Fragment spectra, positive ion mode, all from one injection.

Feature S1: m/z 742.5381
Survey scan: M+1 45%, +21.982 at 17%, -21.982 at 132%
601.5186  100% C39H69O4+ | 184.0733  15% C5H15NO4P+ | 602.5221  4% | 742.5399  3% C41H77NO8P+ (precursor) | 683.4575  3% | 559.4700  2%
ID: Ion formula C41H77NO8P+; adduct and structure open. Likely class: Glycerophospholipids. Eluted at 7.3 min. Collision energy 23.

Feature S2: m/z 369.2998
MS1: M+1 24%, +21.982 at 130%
369.2999  100% C22H41O4+ (precursor) | 127.1117  25% C8H15O+ | 57.0699  12% C4H9+ | 81.0699  6% C6H9+ | 109.1011  4% C8H13+ | 99.0804  4% C6H11O+ | 225.1843  1% C14H25O2+ | 71.0855  1% | 155.1430  1% | 67.0543  1% | 145.1224  1% | 79.0540  1% | 243.1950  1% | 95.0857  1%
ID: Ion formula C22H41O4+; adduct and structure open. Likely class: Fatty Acyls. Possibly formed in the source. Eluted at 7.0 min. Collision energy 23.

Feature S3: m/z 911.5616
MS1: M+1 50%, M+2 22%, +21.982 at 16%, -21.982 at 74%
283.0189  100% C6H13NaO9P+ | 653.5392  45% | 284.0222  30% | 652.5352  18% | 285.0231  18% | 631.5554  16% | 651.5332  9% | 309.0157  8% | 630.5536  7% | 629.5466  5% C39H74NaO4+ | 828.5491  4% | 341.3048  3% | 671.5510  3% | 202.0655  2% | 342.3078  2% | 605.5477  2% | 755.5317  2% | 308.0197  2%
ID: Likely formula C47H85O13P ([M+Na]+, ion C47H85NaO13P+). Likely class: Glycerophospholipids. Eluted at 7.1 min. Collision energy 23.

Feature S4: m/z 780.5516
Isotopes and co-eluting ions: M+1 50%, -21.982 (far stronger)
780.5517  100% C42H80NNaO8P+ (precursor) | 721.4770  73% C39H71NaO8P+ (C3H9N lost) | 597.4847  51% | 184.0732  23% | 146.9817  13% C2H5NaO4P+ | 86.0964  8% C5H12N+ | 575.5024  7% C37H67O4+ | 722.4805  3% | 598.4875  2% | 639.5250  1% | 605.5511  1%
ID: Likely formula C42H80NO8P ([M+Na]+, ion C42H80NNaO8P+). Likely class: Glycerophospholipids. Eluted at 7.3 min. Collision energy 23.

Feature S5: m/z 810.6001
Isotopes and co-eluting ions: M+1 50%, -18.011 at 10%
184.0732  100% C5H15NO4P+ | 207.9981  45% | 185.0769  20% | 605.5497  11% C39H73O4+ | 627.5329  10% C41H71O4+ | 186.0777  7% | 725.5084  4% | 120.9660  2% | 753.4796  2%
ID: Lipid: PC 38:4 (C46H84NO8P, [M+H]+). Eluted at 7.4 min. Collision energy 23.

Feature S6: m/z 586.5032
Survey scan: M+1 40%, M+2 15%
397.3314  100% C24H45O4+ | 425.3617  96% C26H49O4+ | 369.3002  25% C22H41O4+ | 133.0861  18% | 89.0597  14% | 397.3617  14% | 555.6240  12% | 532.2682  11% | 285.7203  11% | 247.2227  10% | 316.7747  10% | 496.2742  9%
ID: Likely formula C34H64O6 ([M+NH4]+, ion C34H68NO6+). Likely class: Glycerolipids. Eluted at 7.3 min. Collision energy 23.

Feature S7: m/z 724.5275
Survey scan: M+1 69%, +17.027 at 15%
361.2737  100% C23H37O3+ | 364.2611  31% C18H39NO4P+ | 335.2582  16% C21H35O3+ | 363.2898  7% C23H39O3+ | 390.2766  6% C20H41NO4P+ | 203.1795  5% C15H23+ | 583.5096  5% C39H67O3+ | 203.0814  4% | 95.0858  3% | 269.2274  3% | 81.0701  3% | 362.2455  2% | 129.0549  2% | 438.2984  2% | 362.2769  2% | 119.0855  2% | 706.5148  2% | 364.2898  2%
ID: Ion formula C41H75NO7P+; adduct and structure open. Likely class: Glycerophospholipids. Eluted at 7.4 min. Collision energy 23.

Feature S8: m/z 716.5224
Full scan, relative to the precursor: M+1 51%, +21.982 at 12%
184.0732  100% C5H15NO4P+ | 577.5093  82% | 576.5063  13% | 575.5031  7% C37H67O4+ | 185.0768  5%
ID: Ion formula C39H75NO8P+; adduct and structure open. Likely class: Glycerophospholipids. Eluted at 7.1 min. Collision energy 23.

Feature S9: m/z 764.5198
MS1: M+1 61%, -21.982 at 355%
764.5226  100% C41H76NNaO8P+ (precursor) | 623.5011  87% | 184.0733  76% | 721.4767  66% C39H71NaO8P+ (C2H5N lost) | 164.0083  51% C2H8NNaO4P+ | 579.5298  33% | 601.5190  13% C39H69O4+ | 102.1277  12% C6H16N+ | 120.9659  8% | 705.4838  6% | 578.5223  5% | 641.5110  3% | 721.5582  3% | 624.5052  3% | 185.0771  3% | 607.3931  3% | 663.4484  2% | 439.2234  2%
ID: Ion formula C41H76NNaO8P+; adduct and structure open. Likely class: Glycerophospholipids. Eluted at 7.3 min. Collision energy 23.

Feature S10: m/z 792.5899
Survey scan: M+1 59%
184.0732  100% C5H15NO4P+ | 652.5373  19% | 185.0768  11% | 608.5608  4% C38H74NO4+ | 607.5571  2% | 651.5325  1% | 504.3436  1% | 606.5566  1% | 86.0963  1%
ID: ether phosphatidylcholine; PC O-38:6; C46H82NO7P; [M+H]+. Eluted at 7.5 min. Collision energy 23.

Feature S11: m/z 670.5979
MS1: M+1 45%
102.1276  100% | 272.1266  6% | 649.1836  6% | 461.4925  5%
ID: Ion formula C40H80NO6+; adduct and structure open. Eluted at 7.0 min. Collision energy 23.

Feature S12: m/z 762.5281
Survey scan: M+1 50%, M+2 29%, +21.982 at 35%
577.5185  100% C37H69O4+ | 184.0733  8% | 578.5219  5% | 621.4866  5% C34H70O7P+ | 341.3047  1%
ID: phosphatidylserine; PS 34:1; C40H76NO10P; [M+H]+. Sum composition; the individual chains are not resolved. Eluted at 6.9 min. Collision energy 23.

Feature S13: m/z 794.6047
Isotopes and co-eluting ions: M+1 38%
184.0732  100% C5H15NO4P+ | 794.6037  19% C46H85NO7P+ (precursor) | 185.0770  2% | 653.5424  2% | 735.4941  1% | 264.2686  1%
ID: [M+H]+ of PC O-38:5, C46H84NO7P (rule-based lipid annotation). Eluted at 7.5 min. Collision energy 23.

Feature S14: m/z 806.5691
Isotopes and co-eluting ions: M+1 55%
184.0732  100% C5H15NO4P+ | 185.0769  26% | 186.0776  11% | 207.9983  3% | 624.5047  2% | 625.5161  1% | 187.0812  1%
ID: phosphatidylcholine; PC 38:6; C46H80NO8P; [M+H]+. Eluted at 7.1 min. Collision energy 23.

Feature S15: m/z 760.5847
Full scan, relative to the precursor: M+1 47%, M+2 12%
184.0732  100% C5H15NO4P+ | 186.0776  41% | 185.0769  40% | 102.1276  12% C6H16N+ | 187.0812  9% | 721.4789  4% | 623.5016  4% | 188.0819  2% | 579.5295  2% | 663.4518  2% | 607.3891  2% | 164.0082  2% | 705.4810  1% | 104.1068  1%
ID: Fragments are those of a phosphatidylcholine. Mass fits PC 34:1, C42H82NO8P, as [M+H]+. Eluted at 7.4 min. Collision energy 23.

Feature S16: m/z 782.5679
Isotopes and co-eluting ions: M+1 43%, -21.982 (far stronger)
782.5663  100% C42H82NNaO8P+ (precursor) | 723.4926  62% C39H73NaO8P+ (C3H9N lost) | 599.5003  34% C37H68NaO4+ | 184.0732  26% | 146.9817  13% C2H5NaO4P+ | 86.0963  7% C5H12N+ | 577.5184  7% C37H69O4+ | 724.4971  2% | 600.5027  1% | 526.3278  1%
ID: Lipid PC 34:1 (C42H82NO8P, [M+Na]+); chains and positions are not fixed. Eluted at 7.4 min. Collision energy 23.

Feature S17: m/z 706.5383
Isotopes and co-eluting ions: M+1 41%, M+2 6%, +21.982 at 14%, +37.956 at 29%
184.0731  100% C5H15NO4P+ | 706.5365  19% C38H77NO8P+ (precursor) | 185.0768  4% | 565.5091  2%
ID: Likely formula C38H76NO8P ([M+H]+, ion C38H77NO8P+). Likely class: Glycerophospholipids. Eluted at 7.2 min. Collision energy 23.

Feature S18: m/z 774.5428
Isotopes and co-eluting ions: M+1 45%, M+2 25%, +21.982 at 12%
385.2736  100% C25H37O3+ | 184.0732  41% C5H15NO4P+ | 390.2766  25% C20H41NO4P+ | 185.0768  9% | 633.5221  4% | 186.0777  3% | 386.2770  3% | 95.0855  2% | 756.5294  1% | 91.0543  1% | 292.3000  1% | 109.1011  1% | 464.3132  1% | 107.0855  1% | 119.0854  1% | 121.1011  1% | 133.1009  1% | 93.0698  1%
ID: Ion formula C45H77NO7P+; adduct and structure open. Likely class: Glycerophospholipids. Eluted at 7.5 min. Collision energy 23.

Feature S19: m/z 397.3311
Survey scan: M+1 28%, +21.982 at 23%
397.3308  100% C24H45O4+ (precursor) | 127.1117  12% C8H15O+ | 155.1431  11% C10H19O+ | 81.0698  8% C6H9+ | 57.0699  6% C4H9+ | 71.0855  3% C5H11+ | 95.0854  3% C7H11+ | 109.1009  2% C8H13+ | 137.1325  2% C10H17+ | 85.1011  1% C6H13+ | 99.0804  1% C6H11O+ | 173.1536  1% C10H21O2+ | 83.0856  1% C6H11+ | 312.9690  1% | 173.8383  1%
ID: Ion formula C24H45O4+; adduct and structure open. Likely class: Fatty Acyls. Possibly formed in the source. Eluted at 7.3 min. Collision energy 23.

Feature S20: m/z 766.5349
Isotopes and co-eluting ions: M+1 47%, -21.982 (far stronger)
766.5357  100% C41H78NNaO8P+ (precursor) | 707.4616  79% C38H69NaO8P+ (C3H9N lost) | 583.4686  55% | 625.5091  35% | 184.0732  31% | 146.9817  15% C2H5NaO4P+ | 86.0964  8% C5H12N+ | 561.4883  7% C36H65O4+ | 624.5069  4% | 754.5373  3% | 623.5007  3% | 708.4667  3% | 584.4731  2% | 340.2924  2% | 339.2868  2% | 738.6886  1% | 501.3966  1% | 538.2029  1%
ID: Ion formula C41H78NNaO8P+; adduct and structure open. Likely class: Glycerophospholipids. Eluted at 7.0 min. Collision energy 23.

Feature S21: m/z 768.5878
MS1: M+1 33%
184.0732  100% C5H15NO4P+ | 627.5341  46% C41H71O4+ | 768.5886  20% C44H83NO7P+ (precursor) | 185.0771  3% | 628.5387  3% | 585.4852  1% | 186.0777  1% | 709.4799  1%
ID: Lipid: PC O-36:4 (C44H82NO7P, [M+H]+). Eluted at 7.4 min. Collision energy 23.

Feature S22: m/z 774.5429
184.0731  100% C5H15NO4P+ | 385.2736  17% C25H37O3+ | 390.2767  4% C20H41NO4P+ | 731.4886  3% | 185.0768  2% | 774.5335  2% | 633.5198  1%
ID: Ion formula C45H77NO7P+; adduct and structure open. Likely class: Glycerophospholipids. Eluted at 7.6 min. Collision energy 23.

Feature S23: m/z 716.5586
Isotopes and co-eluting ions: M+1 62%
184.0733  100% C5H15NO4P+ | 716.5583  23% C40H79NO7P+ (precursor) | 575.5028  3% | 476.3133  2%
ID: Likely formula C40H78NO7P ([M+H]+, ion C40H79NO7P+). Likely class: Glycerophospholipids. Eluted at 7.4 min. Collision energy 23.

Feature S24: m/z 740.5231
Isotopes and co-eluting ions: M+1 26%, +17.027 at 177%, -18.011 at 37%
599.5024  100% C39H67O4+ | 184.0732  16% C5H15NO4P+ | 311.2581  8% C19H35O3+ | 681.5037  6% | 697.4684  5% | 339.2894  4% | 164.0083  3% | 600.5089  3% | 313.2740  2% | 680.4976  1% | 332.2956  1% | 86.0964  1%
ID: Ion formula C41H75NO8P+; adduct and structure open. Likely class: Glycerophospholipids. Eluted at 7.1 min. Collision energy 23.

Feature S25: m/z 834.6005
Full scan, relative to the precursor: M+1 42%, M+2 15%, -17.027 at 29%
184.0732  100% C5H15NO4P+ | 834.6013  22% C48H85NO8P+ (precursor) | 747.4906  3%
ID: Likely formula C48H84NO8P ([M+H]+, ion C48H85NO8P+). Likely class: Glycerophospholipids. Eluted at 7.5 min. Collision energy 23.

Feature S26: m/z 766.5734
625.5182  100% | 184.0732  20% C5H15NO4P+ | 339.2894  9% C21H39O3+ | 626.5220  6% | 766.5716  3% C44H81NO7P+ (precursor)
ID: Ion formula C44H81NO7P+; adduct and structure open. Likely class: Glycerophospholipids. Eluted at 7.2 min. Collision energy 23.

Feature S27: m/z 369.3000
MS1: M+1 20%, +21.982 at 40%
369.2995  100% C22H41O4+ (precursor) | 127.1116  25% C8H15O+ | 57.0698  13% C4H9+ | 81.0698  7% C6H9+ | 99.0803  4% C6H11O+ | 109.1010  3% C8H13+ | 225.1851  1% C14H25O2+ | 67.0542  1% C5H7+ | 71.0854  1% C5H11+ | 155.1431  1% | 145.1224  1%
ID: Ion formula C22H41O4+; adduct and structure open. Likely class: Fatty Acyls. Possibly formed in the source. Eluted at 7.4 min. Collision energy 23.

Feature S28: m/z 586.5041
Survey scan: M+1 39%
425.3622  100% C26H49O4+ | 397.3312  96% C24H45O4+ | 369.2997  21% C22H41O4+ | 264.2689  9% C18H34N+ | 453.3927  9% C28H53O4+ | 89.0596  8% | 133.0856  7% | 177.1121  6% | 95.0855  5% C7H11+ | 314.2087  4% | 297.8434  4%
ID: Likely formula C34H64O6 ([M+NH4]+, ion C34H68NO6+). Likely class: Glycerolipids. Eluted at 7.1 min. Collision energy 23.

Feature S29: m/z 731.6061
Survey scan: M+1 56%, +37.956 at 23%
184.0732  100% C5H15NO4P+ | 590.5219  10% | 731.6016  2% C41H84N2O6P+ (precursor) | 185.0765  1%
ID: Ion formula C41H84N2O6P+; adduct and structure open. Likely class: Sphingolipids. Eluted at 7.4 min. Collision energy 23.

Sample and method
Sample origin: Homo sapiens
Acquired on: Thermo Orbitrap Exploris 240
Study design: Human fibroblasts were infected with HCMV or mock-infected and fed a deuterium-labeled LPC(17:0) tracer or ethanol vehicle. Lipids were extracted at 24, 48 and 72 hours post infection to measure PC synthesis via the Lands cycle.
Material: cultured fibroblast cells
Treatment: HCMV infection (TB40/E-GFP)
Time: 48 hours post infection
Strain: HFF-hTERT fibroblasts
Run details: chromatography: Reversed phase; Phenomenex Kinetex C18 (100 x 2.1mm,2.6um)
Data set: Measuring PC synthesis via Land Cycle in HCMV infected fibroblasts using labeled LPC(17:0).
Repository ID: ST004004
